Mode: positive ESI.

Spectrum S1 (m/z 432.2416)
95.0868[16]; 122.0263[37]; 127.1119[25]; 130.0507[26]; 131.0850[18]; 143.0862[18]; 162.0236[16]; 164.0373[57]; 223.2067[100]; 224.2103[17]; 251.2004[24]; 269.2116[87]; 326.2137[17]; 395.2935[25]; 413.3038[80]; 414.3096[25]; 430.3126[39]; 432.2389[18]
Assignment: Likely formula C21H37NO6S ([M+H]+, ion C21H38NO6S+). Class: Carboxylic acids and derivatives. (p = 0.90). Retention time: 6.0 min.
Annotated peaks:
95.0868: C7H11+
122.0263: C3H8NO2S+
127.1119: C8H15O+
130.0507: C5H8NO3+
131.0850: C10H11+
143.0862: C11H11+
162.0236: C5H8NO3S+
164.0373: C5H10NO3S+
223.2067: C15H27O+
251.2004: C16H27O2+
269.2116: C16H29O3+
432.2389: C21H38NO6S+ precursor

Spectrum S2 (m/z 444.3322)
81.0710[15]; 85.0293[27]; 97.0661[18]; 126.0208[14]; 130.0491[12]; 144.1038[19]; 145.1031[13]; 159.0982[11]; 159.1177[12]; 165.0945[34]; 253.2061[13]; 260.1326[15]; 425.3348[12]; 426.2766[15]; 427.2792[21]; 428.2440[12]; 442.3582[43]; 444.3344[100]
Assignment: CAR 17:1;O2, C24H45NO6, [M+H]+; acylcarnitine by its class-specific fragments. The places of the oxygens and of any double bond are not determined. Retention time: 6.0 min.
Annotated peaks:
81.0710: C6H9+
85.0293: C4H5O2+
97.0661: C6H9O+
130.0491: C5H8NO3+
159.1177: C12H15+
444.3344: C24H46NO6+ precursor

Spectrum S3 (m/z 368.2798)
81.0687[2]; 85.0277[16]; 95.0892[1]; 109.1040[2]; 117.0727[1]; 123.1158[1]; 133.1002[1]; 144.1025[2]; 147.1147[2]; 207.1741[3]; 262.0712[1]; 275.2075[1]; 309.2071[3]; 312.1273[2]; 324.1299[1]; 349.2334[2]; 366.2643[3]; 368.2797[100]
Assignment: acylcarnitine; CAR 14:2; C21H37NO4; [M+H]+. Double-bond position and branching are not determined. Retention time: 6.0 min.
Annotated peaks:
81.0687: C6H9+
85.0277: C4H5O2+
123.1158: C9H15+
133.1002: C10H13+
144.1025: C7H14NO2+
207.1741: C14H23O+
309.2071: C18H29O4+
368.2797: C21H38NO4+ precursor

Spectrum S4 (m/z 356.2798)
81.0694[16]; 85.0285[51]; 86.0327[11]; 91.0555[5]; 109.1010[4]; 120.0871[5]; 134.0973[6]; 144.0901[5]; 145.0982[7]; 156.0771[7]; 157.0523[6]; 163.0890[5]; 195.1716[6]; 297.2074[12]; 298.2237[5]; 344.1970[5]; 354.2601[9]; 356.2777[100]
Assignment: Ion formula C20H38NO4+; adduct and structure open. Class: Fatty Acyls. (p = 0.93). Retention time: 6.0 min.
Annotated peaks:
81.0694: C6H9+
85.0285: C4H5O2+
91.0555: C7H7+
109.1010: C8H13+
134.0973: C9H12N+
297.2074: C17H29O4+
356.2777: C20H38NO4+ precursor

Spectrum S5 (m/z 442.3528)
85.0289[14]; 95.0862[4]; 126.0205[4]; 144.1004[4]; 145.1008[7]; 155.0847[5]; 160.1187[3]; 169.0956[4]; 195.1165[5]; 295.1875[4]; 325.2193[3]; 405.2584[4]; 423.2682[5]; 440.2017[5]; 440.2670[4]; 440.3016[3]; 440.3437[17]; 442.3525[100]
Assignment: Fragments are those of a acylcarnitine. Mass fits CAR 18:1;O, C25H47NO5, as [M+H]+. The places of the oxygens and of any double bond are not determined. Retention time: 6.1 min.
Annotated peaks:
85.0289: C4H5O2+
95.0862: C7H11+
144.1004: C7H14NO2+
145.1008: C11H13+
155.0847: C12H11+
195.1165: C15H15+
442.3525: C25H48NO5+ precursor

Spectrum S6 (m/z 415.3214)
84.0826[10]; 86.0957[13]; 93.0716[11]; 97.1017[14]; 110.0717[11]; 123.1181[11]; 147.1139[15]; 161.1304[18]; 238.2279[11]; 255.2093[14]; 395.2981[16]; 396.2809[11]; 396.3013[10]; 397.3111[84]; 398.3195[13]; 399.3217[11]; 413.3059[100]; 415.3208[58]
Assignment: Precursor ion composition C27H43O3+; no structure assigned. Retention time: 6.1 min.
Annotated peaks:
93.0716: C7H9+
97.1017: C7H13+
123.1181: C9H15+
255.2093: C19H27+
397.3111: C27H41O2+
415.3208: C27H43O3+ precursor

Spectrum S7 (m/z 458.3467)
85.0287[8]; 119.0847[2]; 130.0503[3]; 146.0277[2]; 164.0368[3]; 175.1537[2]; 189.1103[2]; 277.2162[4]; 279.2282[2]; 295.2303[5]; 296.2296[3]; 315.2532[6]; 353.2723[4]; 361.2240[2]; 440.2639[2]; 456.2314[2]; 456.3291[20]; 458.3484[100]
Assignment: Lipid: CAR 18:1;O2 (C25H47NO6, [M+H]+). The places of the oxygens and of any double bond are not determined. Retention time: 6.3 min.
Annotated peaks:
85.0287: C4H5O2+
119.0847: C9H11+
130.0503: C5H8NO3+
189.1103: C9H17O4+
315.2532: C18H35O4+
458.3484: C25H48NO6+ precursor

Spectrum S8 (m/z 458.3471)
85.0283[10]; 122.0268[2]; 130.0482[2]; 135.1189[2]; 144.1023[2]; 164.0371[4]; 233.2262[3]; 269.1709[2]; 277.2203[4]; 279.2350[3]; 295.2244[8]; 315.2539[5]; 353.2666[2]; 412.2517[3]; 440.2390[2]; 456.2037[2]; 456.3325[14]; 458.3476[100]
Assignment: Lipid: CAR 18:1;O2 (C25H47NO6, [M+H]+). Only the carbons, unsaturation and extra oxygens of the chain are known. Retention time: 6.3 min.
Annotated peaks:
85.0283: C4H5O2+
130.0482: C5H8NO3+
144.1023: C7H14NO2+
233.2262: C17H29+
295.2244: C18H31O3+
315.2539: C18H35O4+
353.2666: C21H37O4+
458.3476: C25H48NO6+ precursor

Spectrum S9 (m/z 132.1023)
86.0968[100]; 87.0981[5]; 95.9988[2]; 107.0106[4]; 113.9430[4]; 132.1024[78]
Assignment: Likely formula C6H13NO2 ([M+H]+, ion C6H14NO2+). (p = 0.95). Retention time: 6.3 min.
Annotated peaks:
86.0968: C5H12N+
132.1024: C6H14NO2+ precursor
Structure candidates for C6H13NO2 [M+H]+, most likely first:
Leucine, CC(C)CC(N)C(=O)O (34%)
other (66%)

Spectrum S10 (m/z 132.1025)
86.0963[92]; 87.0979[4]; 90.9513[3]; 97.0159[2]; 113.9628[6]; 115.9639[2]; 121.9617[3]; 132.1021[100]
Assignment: Likely formula C6H13NO2 ([M+H]+, ion C6H14NO2+). (p = 0.99). Retention time: 6.3 min.
Annotated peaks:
86.0963: C5H12N+
132.1021: C6H14NO2+ precursor
Structure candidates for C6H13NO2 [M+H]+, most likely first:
Leucine, CC(C)CC(N)C(=O)O (31%)
Isoleucine, CCC(C)C(N)C(=O)O (7%)
other (62%)

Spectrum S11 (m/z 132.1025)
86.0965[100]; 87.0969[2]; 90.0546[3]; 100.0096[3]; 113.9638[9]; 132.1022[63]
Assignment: Likely formula C6H13NO2 ([M+H]+, ion C6H14NO2+). (p = 0.99). Retention time: 6.3 min.
Annotated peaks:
86.0965: C5H12N+
132.1022: C6H14NO2+ precursor

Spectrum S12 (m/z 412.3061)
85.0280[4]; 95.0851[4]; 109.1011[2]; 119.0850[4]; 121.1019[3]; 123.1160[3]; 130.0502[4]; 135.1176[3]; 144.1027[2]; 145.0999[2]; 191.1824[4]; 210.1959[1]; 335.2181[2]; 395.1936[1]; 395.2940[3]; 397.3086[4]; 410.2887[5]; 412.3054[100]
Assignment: Fragments are those of a acylcarnitine. Mass fits CAR 16:2;O, C23H41NO5, as [M+H]+. Retention time: 6.4 min.
Annotated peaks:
85.0280: C4H5O2+
95.0851: C7H11+
109.1011: C8H13+
119.0850: C9H11+
121.1019: C9H13+
123.1160: C9H15+
130.0502: C5H8NO3+
135.1176: C10H15+
144.1027: C7H14NO2+
145.0999: C11H13+
335.2181: C20H31O4+
412.3054: C23H42NO5+ precursor

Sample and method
Sample origin: Mus musculus
Instrument: maXis
Strain: C57Bl/6
Extract: ethanol-water (9:1)
Time: 11 months
Health: NASH, obesity, HCC,CD8KO, ABX
Antibiotics: ampicillin, vancomycin, neomycin, metronidazole
Method: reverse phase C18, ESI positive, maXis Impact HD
Material: feces
Genotype: Cd8a knockout
Treatment: high-fat diet
Dataset: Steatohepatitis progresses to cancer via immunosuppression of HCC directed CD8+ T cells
